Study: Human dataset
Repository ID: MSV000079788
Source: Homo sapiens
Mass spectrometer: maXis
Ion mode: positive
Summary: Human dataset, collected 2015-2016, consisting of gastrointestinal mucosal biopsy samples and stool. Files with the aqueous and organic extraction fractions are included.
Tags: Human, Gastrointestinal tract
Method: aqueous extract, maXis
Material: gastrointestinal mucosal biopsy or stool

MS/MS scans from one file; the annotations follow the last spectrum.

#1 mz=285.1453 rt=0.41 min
{110.0606(2);111.0442(2);138.0557(12) "C7H8NO2+";140.0719(2);141.0766(3);149.0712(6);151.0871(8);152.0590(4);161.0709(4);164.0705(3);166.0504(5);171.0899(5);177.1018(3);179.0808(6) "C9H11N2O2+";193.0970(6);195.0756(9);195.1127(12) "C10H15N2O2+ (loss of C3H6O3)";196.0974(2);197.0926(100) "C9H13N2O3+ (loss of C4H8O2)";198.0951(10);205.0614(2);207.1143(3);209.1285(3);211.1092(4);223.0712(4);223.1093(3);224.1157(7);225.1216(6);226.1312(30) "C11H18N2O3+•";227.1336(4);239.1023(10) "C11H15N2O4+ (loss of C2H6O)";239.1371(3);241.0826(74) "C10H13N2O5+ (loss of C3H8)";242.0855(7);270.1208(26) "C12H18N2O5+•";285.1451(47) "C13H21N2O5+ precursor"}
#2 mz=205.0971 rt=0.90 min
{91.0527(9);93.0706(2);115.0543(27) "C9H7+ (loss of C2H6N2O2)";116.0568(5);117.0594(14);118.0655(96) "C8H8N+ from *c1c[nH]c2ccccc12";119.0688(9);127.0560(7);128.0542(3);130.0649(26) "C9H8N+ indolylmethyl (quinolinium)";131.0641(3);132.0813(25) "C9H10N+ from *Cc1c[nH]c2ccccc12";133.0845(4);134.0589(3);142.0653(27) "C10H8N+ (loss of CH5NO2)";143.0727(48) "C10H9N+•";144.0446(7);144.0800(51) "C10H10N+ (loss of CH3NO2)";145.0636(6);145.0857(5);146.0603(100) "C9H8NO+ (loss of C2H5NO)";147.0626(13);148.0373(3);151.0920(3);155.0616(3);156.9823(4);158.0841(3);159.0921(19) "C10H11N2+ tryptophan immonium";160.0790(6);162.0559(5);162.0935(3);170.0604(16) "C11H8NO+ (loss of H2O + NH3)";171.0683(3);173.0562(3);188.0714(18) "C11H10NO2+ (loss of NH3)";189.0744(6)}
#3 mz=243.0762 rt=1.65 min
{115.0557(3);129.0972(3);134.0972(4);142.0472(2);142.0666(4);144.0456(2);149.0560(2);155.0624(2);157.0469(2);160.0822(3);165.0548(2);169.0533(2);169.0724(2);170.0606(24) "C11H8NO+ (loss of C2H3NO2)";171.0612(3);179.0599(4);180.0654(2);196.0638(4);197.0704(100) "C12H9N2O+ (loss of CH2O2)";197.1670(2);198.0743(17);214.0829(3);215.0814(61) "C12H11N2O2+ (loss of CO)";216.0833(6);225.0665(4);227.0766(2)}
#4 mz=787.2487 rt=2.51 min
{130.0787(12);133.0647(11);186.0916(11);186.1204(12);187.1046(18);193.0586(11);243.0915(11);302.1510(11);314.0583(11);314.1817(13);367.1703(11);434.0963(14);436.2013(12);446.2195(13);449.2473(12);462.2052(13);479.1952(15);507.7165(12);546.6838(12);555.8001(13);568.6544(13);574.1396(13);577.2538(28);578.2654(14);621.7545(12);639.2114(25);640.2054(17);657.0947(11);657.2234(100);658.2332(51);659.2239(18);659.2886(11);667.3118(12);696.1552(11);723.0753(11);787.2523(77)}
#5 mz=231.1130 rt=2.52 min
{91.0557(2);115.0538(3);116.0590(2);118.0656(4) "C8H8N+";129.0679(4);130.0652(23) "C9H8N+ indolylmethyl (quinolinium)";131.0694(4);132.0827(3);133.0749(3);141.0684(3);142.0661(7);143.0731(59) "C10H9N+•";144.0793(10);146.0603(7) "C9H8NO+ (loss of C4H7NO)";147.0623(4);154.0632(18);155.0704(5);156.0803(13) "C11H10N+ (loss of C2H5NO2)";157.0883(15) "C11H11N+•";158.0963(100) "C11H12N+ (loss of C2H3NO2)";159.0998(13);164.0399(2);167.0711(9);168.0809(38) "C12H10N+ (loss of CH5NO2)";169.0858(10);170.0598(3);170.1152(2);172.0777(3);188.0712(5) "C11H10NO2+ (loss of C2H5N)";196.0802(2);197.0783(3);214.0885(7);215.0845(2)}
#6 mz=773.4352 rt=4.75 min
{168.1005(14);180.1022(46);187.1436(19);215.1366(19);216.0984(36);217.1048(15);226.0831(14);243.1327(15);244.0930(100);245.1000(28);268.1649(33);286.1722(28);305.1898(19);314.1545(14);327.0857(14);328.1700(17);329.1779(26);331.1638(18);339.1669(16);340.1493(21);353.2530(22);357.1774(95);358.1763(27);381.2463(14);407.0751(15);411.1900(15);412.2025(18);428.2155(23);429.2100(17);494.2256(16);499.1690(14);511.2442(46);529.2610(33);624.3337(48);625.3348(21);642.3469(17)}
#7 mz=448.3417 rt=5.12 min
{100.0753(4);128.0703(2);131.0885(2);133.1017(2);147.1175(4) "C11H15+";156.1018(5) "C8H14NO2+";159.1155(3);161.1317(21) "C12H17+";162.1381(3);168.1019(3);178.1196(2);255.2111(16) "C19H27+";256.2137(3);273.2206(32) "C19H29O+";274.2235(9);325.1552(2);383.2943(8) "C26H39O2+ (loss of CH7NO2)";384.2964(4);401.3050(2);412.3201(4);413.3084(3);430.3309(100) "C27H44NO3+ (loss of H2O)";431.3336(29);432.3397(6);448.3393(22) "C27H46NO4+ precursor"}
#8 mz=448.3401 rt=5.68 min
{100.0765(4);110.0706(8);128.0703(9) "C6H10NO2+";133.0648(7) "C9H9O+";145.1037(4);149.1323(4) "C11H17+";156.0753(5);156.1036(8);157.1047(4);160.0956(6);161.1319(19) "C12H17+";162.1012(4);168.1019(4) "C9H14NO2+";180.1007(7) "C10H14NO2+";199.1480(4);255.2122(10) "C19H27+";271.2040(13) "C19H27O+";273.2225(27) "C19H29O+";274.2238(6);275.1790(4);285.1550(4);310.1419(4);325.1547(9);383.2895(4);404.2886(4);405.2800(4);406.3121(5);414.1566(4);414.3328(5);428.3141(28);429.3166(15);430.3314(100) "C27H44NO3+ (loss of H2O)";431.3323(31);432.3330(6);446.3203(7);448.3354(11)}
#9 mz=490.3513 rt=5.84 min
{107.0841(3);135.0800(33) "C9H11O+";135.1160(4);136.0821(4);140.1078(4);145.1021(3);147.0803(11) "C10H11O+";147.1175(7) "C11H15+";149.0961(15) "C10H13O+";149.1325(4) "C11H17+";150.0979(3);159.1157(8);161.1321(26) "C12H17+";162.1354(6);163.1128(3);168.0991(5);173.1326(4);180.1024(7) "C10H14NO2+";213.1621(3);215.1784(4);253.1921(4);255.2111(33) "C19H27+";271.2048(5) "C19H27O+";272.2107(4);273.2213(100) "C19H29O+";274.2238(20);383.2929(12) "C26H39O2+";384.2990(5);395.2933(9) "C27H39O2+ (loss of C2H9NO3)";396.3011(4);412.3189(45) "C27H42NO2+ (loss of C2H6O3)";413.3203(10);443.3145(25) "C28H43O4+ (loss of CH5NO)";444.3188(11);454.3263(5);472.3395(6) "C29H46NO4+ (loss of H2O)"}
#10 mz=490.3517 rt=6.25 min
{121.0652(9) "C8H9O+";135.0800(10) "C9H11O+";147.0792(8);147.1165(9) "C11H15+";149.0954(6) "C10H13O+";156.1009(5) "C8H14NO2+";161.0961(10) "C11H13O+";161.1320(34) "C12H17+";164.1077(6) "C10H14NO+";165.0919(6) "C10H13O2+";178.1224(7) "C11H16NO+";179.1059(7) "C11H15O2+";255.2104(36) "C19H27+";256.2155(9);271.2049(26) "C19H27O+";272.2096(7);273.2208(83) "C19H29O+";274.2244(17);381.2779(10) "C26H37O2+";383.2925(29) "C26H39O2+";384.2963(9);401.3051(6) "C26H41O3+ (loss of C3H7NO2)";410.3045(15) "C27H40NO2+ (loss of C2H8O3)";412.3195(46) "C27H42NO2+ (loss of C2H6O3)";413.3227(12);428.3160(34) "C27H42NO3+ (loss of C2H6O2)";429.3165(16);430.3312(100) "C27H44NO3+ (loss of C2H4O2)";431.3324(29);432.3373(7);443.3134(13) "C28H43O4+ (loss of CH5NO)";470.3270(7);472.3418(21) "C29H46NO4+ (loss of H2O)";473.3441(6);488.3340(15);490.3519(47) "C29H48NO5+ precursor"}
#11 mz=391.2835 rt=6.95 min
{107.0860(22) "C8H11+";119.0853(12) "C9H11+";121.1001(20);133.1009(25) "C10H13+";145.0992(17);146.1036(11);147.1165(39) "C11H15+";149.1312(14);157.1013(13) "C12H13+";159.1175(27) "C12H15+";161.1313(18);171.1165(12) "C13H15+";173.1325(16) "C13H17+";185.1342(15);187.1468(21);191.1076(13);199.1483(21) "C15H19+";201.1635(30) "C15H21+";211.1471(14) "C16H19+";213.1637(21) "C16H21+";215.1794(100) "C16H23+";216.1831(26);225.1613(15);243.1731(12);247.1692(16) "C16H23O2+";259.1699(18) "C17H23O2+";261.1831(20);309.2560(42) "C23H33+ (loss of CH6O4)";310.2597(12);319.2412(12) "C24H31+ (loss of H8O4)";327.2683(89) "C23H35O+ (loss of CH2O2 + H2O)";328.2710(29);337.2505(37) "C24H33O+ (loss of 3 H2O)";355.2640(63) "C24H35O2+ (loss of 2 H2O)";356.2658(20);373.2725(23) "C24H37O3+ (loss of H2O)"}
#12 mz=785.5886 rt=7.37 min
{110.0735(3);121.1006(3);129.1044(4);135.1190(10);147.1166(3);149.1361(5);168.1039(4);175.1485(3);180.1032(7);183.0756(3);209.1520(3);221.1093(3);221.1532(9) "C14H21O2+";229.1977(3);235.1675(5);243.2101(4) "C18H27+";254.1620(3);261.1288(3);261.1929(3);297.2145(3);315.1740(3);321.2592(6) "C24H33+";339.2678(17) "C24H35O+";340.2716(5);351.2172(4);354.2468(3);355.2608(5) "C24H35O2+";356.2666(5);357.2777(100) "C24H37O2+";358.2820(30);359.2846(8);373.2714(10) "C24H37O3+";374.2768(5);375.2893(9) "C24H39O3+";376.2934(6);453.1872(3)}
#13 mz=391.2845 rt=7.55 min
{107.0855(16) "C8H11+";119.0854(22) "C9H11+";131.0855(14) "C10H11+";133.1007(17) "C10H13+";145.1012(82) "C11H13+";146.1043(15);147.1167(74) "C11H15+";149.1323(28) "C11H17+";157.1010(15) "C12H13+";159.1170(30) "C12H15+";161.1319(23) "C12H17+";171.1164(12) "C13H15+";173.1322(14) "C13H17+";185.1320(15) "C14H17+";187.1483(14) "C14H19+";197.1321(12);199.1477(41) "C15H19+";201.1635(24) "C15H21+";211.1469(19) "C16H19+";213.1645(41) "C16H21+";215.1782(26) "C16H23+";227.1795(17) "C17H23+";245.1545(15) "C16H21O2+";307.2412(15);309.2578(100) "C23H33+ (loss of CH6O4)";310.2606(29);319.2429(14) "C24H31+ (loss of H8O4)";325.2529(53);326.2556(18);327.2652(16);335.2369(13);337.2522(28) "C24H33O+ (loss of 3 H2O)";353.2455(15);355.2623(59) "C24H35O2+ (loss of 2 H2O)";356.2658(14);371.2585(13)}
#14 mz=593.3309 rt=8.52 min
{180.1017(44) "C10H14NO2+";181.1045(6);273.1568(3);299.1387(24) "C17H19N2O3+";300.1404(5);301.1544(100) "C17H21N2O3+";302.1570(20);303.1578(3);309.2405(4);345.1805(2);470.2655(4)}
#15 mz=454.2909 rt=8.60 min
{98.9849(22) "H4O4P+";105.0703(5) "C8H9+";107.0849(8) "C8H11+";109.0992(12);119.0889(5);123.1163(7) "C9H15+";133.1007(15) "C10H13+";147.0824(5);147.1179(5);149.1012(9);149.1347(5);155.0091(67);161.1315(7) "C12H17+";163.1465(11);165.0906(8) "C10H13O2+";173.0210(8) "C3H10O6P+";173.1377(6);175.1100(7);175.1528(6);177.0968(5);191.1795(5) "C14H23+";201.1628(9) "C15H21+";213.1671(4);215.1806(5) "C16H23+";231.2071(5);273.9805(4);282.2780(31) "C18H36NO+";283.2889(5);313.2737(100) "C19H37O3+";314.2750(34);357.2809(4);379.2441(4);395.2188(4) "C18H36O7P+ (loss of C3H9N)";415.2829(13) "C19H44O7P+ (loss of C2HN)";416.2806(5);431.2424(5)}
#16 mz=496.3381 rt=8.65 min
{98.9833(2);104.1065(15) "C5H14NO+";105.1099(3);107.0847(2);125.0005(8) "C2H6O4P+";137.0939(4);147.1185(3);149.0981(2);149.1325(2);159.1164(2);165.0905(12) "C10H13O2+";165.1267(2);166.0623(3);166.0934(3);167.1007(2);179.0719(2);184.0728(100) "C5H15NO4P+";185.0779(8);205.1256(2);245.1811(2);247.1660(2);258.1097(3);265.1808(2);313.2747(6) "C19H37O3+";333.2479(2);457.3161(2);478.3322(4);479.3295(3);496.3387(21)}

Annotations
1 (285.1453): Level 3: C13H20N2O5 | [M+H]+ | Palythene or isomer | CC=CNC1=C(OC)C(=NCC(=O)O)CC(O)(CO)C1 Ambiguous: CCC=NC1=C(OC)C(=NCC(=O)O)CC(O)(CO)C1 fits too.
2 (205.0971): [M+H]+, C11H12N2O2, c1ccc2[nH]cc(CC(N)C(=O)O)c2c1, Tryptophan [level 2]
3 (243.0762): Likely formula C13H10N2O3 ([M+H]+, ion C13H11N2O3+).
Ranked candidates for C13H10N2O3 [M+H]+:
Cc1nc(C(=O)O)cc2c1[nH]c1ccc(O)cc12 (in silico): 0.08
5-(6-hydroxy-1H-indol-3-yl)-1H-pyrrole-2-carboxylic acid, O=C(O)c1ccc(-c2c[nH]c3cc(O)ccc23)[nH]1: 0.04
Cc1nc(C(=O)O)cc2c1[nH]c1cc(O)ccc12 (in silico): 0.03
5-(4-hydroxy-1H-indol-3-yl)-1H-pyrrole-2-carboxylic acid, O=C(O)c1ccc(-c2c[nH]c3cccc(O)c23)[nH]1: 0.03
none of these: 0.82
4 (787.2487): Unassigned.
5 (231.1130): [M+H]+, C13H14N2O2, CC1NC(C(=O)O)Cc2c1[nH]c1ccccc21, Tetrahydroharman-3-carboxylic acid [level 2]
6 (773.4352): No annotation.
7 (448.3417): Ion formula C27H46NO4+; adduct and structure open. (p = 1.00)
8 (448.3401): Ion formula C27H46NO4+; adduct and structure open.
9 (490.3513): Likely formula C29H47NO5 ([M+H]+, ion C29H48NO5+). Class: Steroids and steroid derivatives. (p = 0.94).
Ranked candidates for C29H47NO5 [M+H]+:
CC(=O)OC1CC(CO)CNC12OC1CC3C4CCC5CC(O)CCC5(C)C4CCC3(C)C1C2C (in silico): 0.10
none of these: 0.90
10 (490.3517): Likely formula C29H47NO5 ([M+H]+, ion C29H48NO5+). (p = 0.93)
11 (391.2835): Level 2: 12-Ketolithocholic acid | C24H38O4 | [M+H]+ | CC(CCC(=O)O)C1CCC2C3CCC4CC(O)CCC4(C)C3CC(=O)C12C
12 (785.5886): Ion formula C48H81O8+; adduct and structure open. (p = 1.00).
Ranked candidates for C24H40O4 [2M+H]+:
Deoxycholic acid, CC(CCC(=O)O)C1CCC2C3CCC4CC(O)CCC4(C)C3CC(O)C12C: 0.30
ChenoDeoxyCholic acid, CC(CCC(=O)O)C1CCC2C3C(O)CC4CC(O)CCC4(C)C3CCC12C: 0.13
Hyodeoxycholic acid, CC(CCC(=O)O)C1CCC2C3CC(O)C4CC(O)CCC4(C)C3CCC12C: 0.05
CC(CCC(=O)O)C1CCC2C3CCC4CC(O)CCC4(C)C3C(O)CC12C: 0.04
1beta,3alpha-Dihydroxy-5beta-cholan-24-oic Acid, CC(CCC(=O)O)C1CCC2C3CCC4CC(O)CC(O)C4(C)C3CCC12C: 0.03
none of these: 0.45
13 (391.2845): C24H38O4, [M+H]+: 12-Ketolithocholic acid or an isomer (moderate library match). CC(CCC(=O)O)C1CCC2C3CCC4CC(O)CCC4(C)C3CC(=O)C12C
14 (593.3309): Likely formula C33H44N4O6 ([M+H]+, ion C33H45N4O6+). Class: Tetrapyrroles and derivatives. (p = 0.97).
Ranked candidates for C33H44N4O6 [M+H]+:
Urobilinogen, CCC1=C(C)C(Cc2[nH]c(Cc3[nH]c(CC4NC(=O)C(C)=C4CC)c(C)c3CCC(=O)O)c(CCC(=O)O)c2C)NC1=O: 0.45
none of these: 0.55
15 (454.2909): [M+H]+ of LPE 16:0, C21H44NO7P (rule-based lipid annotation).
16 (496.3381): Fragments are those of a lysophosphatidylcholine. Mass fits LPC 16:0, C24H50NO7P, as [M+H]+.
